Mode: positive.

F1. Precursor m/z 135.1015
55.9349 (14); 57.0339 (3); 59.0496 (89) [C3H7O+ (loss of C3H8O2)];
72.9373 (4); 73.0287 (14) [C3H5O2+ (loss of C3H10O)]; 73.0650 (100) [C4H9O+ (loss of C2H6O2)];
79.0544 (7); 81.0696 (4); 84.9599 (5);
89.0597 (15) [C4H9O2+ (loss of C2H6O)]; 90.9479 (3); 91.0543 (52);
93.0699 (7); 95.0485 (3); 97.0078 (7);
105.0697 (3); 107.0493 (14); 107.0855 (69);
118.0640 (4); 125.0029 (4); 125.9612 (4)
Assignment: Likely formula C6H14O3 ([M+H]+, ion C6H15O3+). tR 1.6 min.
Possible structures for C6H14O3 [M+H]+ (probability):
- 2-(2-Ethoxyethoxy)ethanol, CCOCCOCCO: 0.39
- other: 0.61

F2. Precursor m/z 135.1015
55.9348 (4); 59.0495 (39) [C3H7O+ (loss of C3H8O2)]; 63.9864 (2);
73.0289 (3); 73.0650 (100) [C4H9O+ (loss of C2H6O2)]; 78.0181 (2);
79.0544 (3); 84.9602 (3); 89.0597 (13) [C4H9O2+ (loss of C2H6O)];
91.0543 (43); 93.0698 (4); 97.0074 (4);
105.0699 (4); 107.0490 (15); 107.0856 (34);
109.0922 (3); 117.0575 (3)
Assignment: Likely formula C6H14O3 ([M+H]+, ion C6H15O3+). tR 2.4 min.
Possible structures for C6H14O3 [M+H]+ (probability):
- 2-(2-Ethoxyethoxy)ethanol, CCOCCOCCO: 0.39
- other: 0.61

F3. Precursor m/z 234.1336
53.0343 (2); 74.0703 (3); 84.9597 (5);
89.0595 (4); 90.9766 (3); 101.0595 (5) [C5H9O2+];
109.1001 (3); 111.0438 (25) [C6H7O2+]; 129.0547 (4);
155.0705 (30) [C8H11O3+ (loss of C2H9NO2)]; 173.0808 (44) [C8H13O4+ (loss of C2H7NO)]; 179.1067 (4);
193.9299 (3); 199.0954 (4) [C10H15O4+ (loss of H2O + NH3)]; 210.9503 (14);
211.9769 (4); 217.1070 (100) [C10H17O5+ (loss of NH3)]; 217.1953 (4);
218.1117 (3); 228.9619 (4); 229.0266 (3)
Assignment: The ion is C10H20NO5+. tR 2.7 min.

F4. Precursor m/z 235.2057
51.0417 (6); 57.0704 (12) [C4H9+]; 81.0700 (8) [C6H9+];
86.0783 (6); 95.0855 (27) [C7H11+]; 101.0598 (17);
109.1013 (30) [C8H13+]; 121.1011 (11) [C9H13+]; 133.1015 (8) [C10H13+];
135.1164 (9) [C10H15+]; 141.8989 (8); 147.1163 (10) [C11H15+ (loss of C5H12O)];
155.0712 (7); 169.0398 (13); 175.1484 (10) [C13H19+ (loss of C3H8O)];
177.0548 (17); 177.1643 (11) [C13H21+ (loss of C3H6O)]; 179.1075 (26);
191.1796 (8) [C14H23+ (loss of C2H4O)]; 217.1081 (28); 217.1948 (76) [C16H25+ (loss of H2O)];
218.1115 (12); 227.8510 (7); 235.2053 (100) [precursor]
Assignment: The ion is C16H27O+. tR 3.2 min.

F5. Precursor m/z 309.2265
53.0528 (2); 57.0338 (3); 59.0496 (100) [C3H7O+];
65.0202 (2); 71.0820 (2); 90.8749 (2);
90.9061 (2); 117.0912 (23) [C6H13O2+]
Assignment: Likely formula C15H32O6 ([M+H]+, ion C15H33O6+). tR 3.4 min.
Possible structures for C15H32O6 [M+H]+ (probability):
- PPG (5), CC(O)COC(C)COC(C)COC(C)COC(C)CO: 0.28
- CC(O)COCC(C)OC(C)COCC(C)OC(C)CO: 0.08
- CC(O)COC(C)COCC(C)OCC(C)OCC(C)O: 0.04
- OCCCOCCCOCCCOCCCOCCCO: 0.03
- other: 0.57

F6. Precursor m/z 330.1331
57.9083 (5); 90.9767 (42); 98.9840 (11);
206.8628 (5); 220.9346 (11); 284.0913 (100) [C16H14NO4+ (loss of C2H6O)];
302.1021 (99) [C16H16NO5+ (loss of C2H4)]; 303.1047 (10)
Assignment: Likely formula C18H19NO5 ([M+H]+, ion C18H20NO5+). tR 4.3 min.

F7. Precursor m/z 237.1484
57.0702 (5) [C4H9+]; 83.0495 (3); 90.9766 (10);
91.0007 (2); 95.0851 (3); 107.9671 (2);
109.0650 (14) [C7H9O+]; 109.1012 (2); 111.0803 (3);
133.1001 (2); 135.0804 (2); 161.1331 (3);
163.0756 (8) [C10H11O2+ (loss of C4H10O)]; 172.9775 (10); 173.1330 (5) [C13H17+ (loss of CH2O2 + H2O)];
175.1530 (2); 191.1430 (100) [C13H19O+ (loss of CH2O2)]; 192.1466 (8);
193.1588 (13) [C13H21O+ (loss of CO2)]; 201.1269 (8) [C14H17O+ (loss of 2 H2O)]; 213.9220 (3);
219.1380 (20) [C14H19O2+ (loss of H2O)]; 237.1493 (23) [precursor]
Assignment: Likely formula C14H20O3 ([M+H]+, ion C14H21O3+). tR 4.8 min.

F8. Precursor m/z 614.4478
57.0341 (5) [C3H5O+]; 59.0496 (100) [C3H7O+]; 63.9038 (3);
85.9751 (4); 88.0366 (3); 97.9844 (4);
107.0138 (3); 115.0757 (16) [C6H11O2+]; 117.0911 (42) [C6H13O2+];
149.0238 (4); 175.1329 (7) [C9H19O3+]; 518.8749 (4);
554.4431 (4)
Assignment: Likely formula C30H60O11 ([M+NH4]+, ion C30H64NO11+). tR 5.3 min.
Possible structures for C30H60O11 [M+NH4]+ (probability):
- CC(O)COC(C)COC(C)COC(C)COC(C)COC(C)COC(C)COC(C)COC(C)COCC1CO1 (in silico): 0.16
- CC(CO)OCC(C)OCC(C)OCC(C)OCC(C)OCC(C)OCC(C)OCC(C)OCC(C)OCC1CO1 (in silico): 0.06
- other: 0.78

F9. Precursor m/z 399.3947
55.0547 (3) [C4H7+]; 57.0704 (5) [C4H9+]; 64.9778 (1);
71.0858 (12) [C5H11+]; 81.0703 (1) [C6H9+]; 83.0860 (2) [C6H11+];
85.1014 (8) [C6H13+]; 100.1121 (73) [C6H14N+]; 101.0596 (10);
111.0442 (7); 117.1387 (20) [C6H17N2+]; 129.0545 (9);
147.0652 (9); 207.0775 (1); 262.9215 (2);
364.3583 (6); 381.3845 (100) [C24H49N2O+ (loss of H2O)]; 382.3858 (16);
399.3951 (56) [precursor]
Assignment: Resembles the [M+H]+ spectrum of 3-hydroxyoctadecanoyl amylamine (CCCCCCCCCCCCCCCC(O)CC(=O)NCCCCC, m/z 370.3680); the precursor differs by +CH3N. That gives C24H50N2O2 ([M+H]+). Treat the relationship as a lead only. tR 5.4 min.

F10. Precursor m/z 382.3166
57.0705 (7) [C4H9+]; 59.0496 (100) [C3H7O+]; 68.8911 (5);
90.9770 (7); 115.1120 (22) [C7H15O+]; 122.1197 (5);
173.1537 (28) [C10H21O2+]; 190.2216 (6); 260.2625 (5);
274.3369 (5); 283.7907 (5); 293.7064 (6);
361.9580 (6)
Assignment: Likely formula C19H40O6 ([M+NH4]+, ion C19H44NO6+). tR 5.5 min.
Possible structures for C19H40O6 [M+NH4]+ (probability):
- 5,8,11,14-tetramethyl-4,7,10,13,16-pentaoxaicosan-2-ol, CCCCOCC(C)OCC(C)OCC(C)OCC(C)OCC(C)O: 0.21
- CCCCOC(C)COC(C)COC(C)COC(C)COC(C)CO: 0.10
- CC(C)COC(C)COC(C)COC(C)COC(C)COC(C)CO: 0.06
- other: 0.63

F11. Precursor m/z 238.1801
51.0358 (1); 57.0704 (100) [C4H9+]; 58.0737 (2);
89.0595 (3); 90.9765 (3); 107.1383 (1);
133.0855 (3); 137.0599 (3); 151.0752 (15) [C9H11O2+ (loss of C5H13N)];
163.0755 (3); 165.0911 (61) [C10H13O2+ (loss of C4H11N)]; 166.0947 (4);
221.1538 (29) [C14H21O2+ (loss of NH3)]; 222.1574 (2)
Assignment: The ion is C14H24NO2+. tR 6.0 min.

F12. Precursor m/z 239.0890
57.0705 (11) [C4H9+]; 59.0497 (7) [C3H7O+]; 87.0440 (6) [C4H7O2+];
87.8800 (6); 89.0597 (12) [C4H9O2+]; 90.9766 (11);
95.0857 (6) [C7H11+]; 133.0860 (8) [C6H13O3+]; 163.0752 (11) [C10H11O2+ (loss of H5NaO3)];
179.8910 (7); 224.0589 (6); 230.1914 (6);
239.0895 (100) [precursor]
Assignment: The ion is C10H16NaO5+. This ion alone may not settle the call. tR 6.1 min.

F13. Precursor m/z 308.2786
57.0703 (14) [C4H9+]; 71.0856 (10) [C5H11+]; 85.1011 (25) [C6H13+];
86.9520 (6); 86.9574 (6); 89.0596 (100);
133.0856 (28); 151.0965 (66) [C6H15O4+]; 193.8566 (7);
221.1175 (8); 232.8642 (7); 291.2521 (14) [C16H35O4+ (loss of NH3)]
Assignment: Likely formula C16H34O4 ([M+NH4]+, ion C16H38NO4+). Class: Organooxygen compounds. tR 6.2 min.
Possible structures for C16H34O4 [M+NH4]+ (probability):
- 2-[2-(2-decoxyethoxy)ethoxy]ethanol, CCCCCCCCCCOCCOCCOCCO: 0.49
- 2-[2-[2-(8-methylnonoxy)ethoxy]ethoxy]ethanol, CC(C)CCCCCCCOCCOCCOCCO: 0.14
- 2-[2-[2-(3-methylnonoxy)ethoxy]ethoxy]ethanol, CCCCCCC(C)CCOCCOCCOCCO: 0.06
- 2-[2-[2-(7-methylnonoxy)ethoxy]ethoxy]ethanol, CCC(C)CCCCCCOCCOCCOCCO: 0.04
- other: 0.27

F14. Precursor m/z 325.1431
79.0879 (5); 80.9479 (5); 83.0687 (5);
84.8736 (5); 98.0818 (6); 169.1693 (5);
179.0851 (100) [C14H11+]; 205.0643 (12) [C15H9O+]; 207.1164 (43) [C16H15+];
242.1854 (5)
Assignment: Likely formula C20H20O4 ([M+H]+, ion C20H21O4+). tR 6.3 min.
Possible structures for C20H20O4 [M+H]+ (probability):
- ethyl 9-(2-ethoxy-2-oxoethyl)fluorene-9-carboxylate, CCOC(=O)CC1(C(=O)OCC)c2ccccc2-c2ccccc21: 0.30
- CCOC(=O)C1(C(=O)OCC)Cc2ccccc2-c2ccccc21 (in silico): 0.08
- diethyl 2-(9H-fluoren-9-yl)propanedioate, CCOC(=O)C(C(=O)OCC)C1c2ccccc2-c2ccccc21: 0.07
- other: 0.55

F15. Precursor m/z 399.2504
55.0547 (37) [C4H7+]; 57.0703 (89) [C4H9+]; 58.0736 (1);
59.0496 (8) [C3H7O+]; 64.9776 (1); 71.0858 (8) [C5H11+];
77.9969 (1); 83.0856 (33) [C6H11+]; 84.0890 (2);
85.1014 (5) [C6H13+]; 90.9766 (1); 94.1219 (1);
98.9841 (16) [H4O4P+]; 101.0597 (7) [C5H9O2+]; 101.0961 (47) [C6H13O+];
111.0440 (6) [C6H7O2+]; 125.0000 (8) [C2H6O4P+]; 129.0546 (11) [C6H9O3+];
132.8867 (1); 143.0103 (22) [C2H8O5P+]; 147.0653 (9) [C6H11O4+];
170.8684 (1); 199.0729 (100) [C6H16O5P+]; 200.0769 (2);
299.1615 (33) [C12H28O6P+]; 300.1660 (2); 399.2513 (5) [precursor]
Assignment: The ion is C18H40O7P+. Class: Organic phosphoric acids and derivatives. tR 6.4 min.

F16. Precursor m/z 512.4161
57.0702 (32) [C4H9+]; 71.0858 (28) [C5H11+]; 81.9479 (3);
85.1011 (19) [C6H13+]; 86.1050 (4); 89.0597 (100) [C4H9O2+];
133.0859 (47) [C6H13O3+]; 177.1116 (15) [C8H17O4+]; 212.9188 (3);
257.2480 (5) [C16H33O2+]; 301.2729 (3); 416.2308 (4);
479.8633 (4)
Assignment: Likely formula C26H54O8 ([M+NH4]+, ion C26H58NO8+). tR 7.0 min.
Possible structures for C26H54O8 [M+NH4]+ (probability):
- Dodecylheptaglycol, CCCCCCCCCCCCOCCOCCOCCOCCOCCOCCOCCO: 0.53
- other: 0.47

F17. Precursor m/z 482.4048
57.0703 (20) [C4H9+]; 64.9778 (9); 71.0858 (21) [C5H11+];
85.1012 (16) [C6H13+]; 89.0597 (100); 90.9768 (19);
133.0858 (38); 177.1122 (17); 217.7961 (4);
283.1753 (9) [C12H27O7+]; 372.0468 (4); 388.9452 (4);
435.1357 (5); 465.3793 (15) [C25H53O7+ (loss of NH3)]
Assignment: Likely formula C25H52O7 ([M+NH4]+, ion C25H56NO7+). tR 7.4 min.
Possible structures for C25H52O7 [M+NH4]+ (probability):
- CCCCCCCCCCCCCOCCOCCOCCOCCOCCOCCO: 0.30
- CC(C)CCCCCCCCCCOCCOCCOCCOCCOCCOCCO: 0.11
- other: 0.59

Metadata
Instrument: Q Exactive
This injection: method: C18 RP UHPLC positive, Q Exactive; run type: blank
Dataset: Neurogerm Core buffer-stored samples.
